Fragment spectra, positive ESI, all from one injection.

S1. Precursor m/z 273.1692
strong (>30%): 61.0402 107.0852 [C8H11+] 109.1014 [C8H13+] 133.1014 [C10H13+] 137.0600 [C8H9O2+] 195.1379 [C12H19O2+ loss of C2H6O3] 213.1128 [C11H17O4+ loss of C3H8O] 219.1382 [C14H19O2+ loss of 3 H2O] 237.1485 [C14H21O3+ loss of 2 H2O] 255.1593 [C14H23O4+ loss of H2O]
Best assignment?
Likely formula C14H24O5 ([M+H]+, ion C14H25O5+). (p = 0.74). It comes off at 2.7 min.

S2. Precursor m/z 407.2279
strong (>30%): 130.0651 177.1638 [C13H21+]
medium (5-30%): 95.0855 [C7H11+] 107.0856 [C8H11+] 121.1012 [C9H13+] 178.1671 195.1742 [C13H23O+] 213.1848 [C13H25O2+] 232.0404 233.0918
Best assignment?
Likely formula C19H34O9 ([M+H]+, ion C19H35O9+). (p = 0.93). It comes off at 2.1 min.

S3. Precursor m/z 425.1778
strong (>30%): 249.1458 [C13H22NaO3+]
medium (5-30%): 133.1012 [C10H13+] 250.1501 425.1771 [C19H30NaO9+ precursor]
Best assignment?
Likely formula C19H30O9 ([M+Na]+, ion C19H30NaO9+). (p = 0.93). It comes off at 2.4 min.

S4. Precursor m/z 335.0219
strong (>30%): 255.0651 [C15H11O4+ loss of SO3]
medium (5-30%): 256.0685 335.0219 [C15H11O7S+ precursor]
Which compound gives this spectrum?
Likely formula C15H10O7S ([M+H]+, ion C15H11O7S+). (p = 0.99). It comes off at 2.6 min.
Possible structures for C15H10O7S [M+H]+ (probability): Daidzein 4'-sulfate, O=c1c(-c2ccc(OS(=O)(=O)O)cc2)coc2cc(O)ccc12: 0.19; [3-(4-hydroxyphenyl)-4-oxochromen-7-yl] hydrogen sulfate, O=c1c(-c2ccc(O)cc2)coc2cc(OS(=O)(=O)O)ccc12: 0.06; none of these: 0.75

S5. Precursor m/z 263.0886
strong (>30%): 263.0886 [C12H16NaO5+ precursor]
medium (5-30%): 61.0401 85.0648 [C5H9O+] 95.0855 [C7H11+] 105.0005 122.0268 219.0996 [C11H16NaO3+ loss of CO2] 221.0778 [C10H14NaO4+ loss of C2H2O] 223.0948 247.1367
Annotation?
Likely formula C12H16O5 ([M+Na]+, ion C12H16NaO5+). This ion alone may not settle the call. (p = 0.90). It comes off at 2.3 min.

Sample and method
Source: Rattus norvegicus
Acquired on: Q Exactive
Preparation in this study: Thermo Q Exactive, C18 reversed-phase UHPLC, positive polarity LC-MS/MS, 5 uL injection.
Run details: method: C18 RP-UHPLC, Q Exactive, positive mode; material: urine
Tags: Urine, Plasma, metabolomics
MassIVE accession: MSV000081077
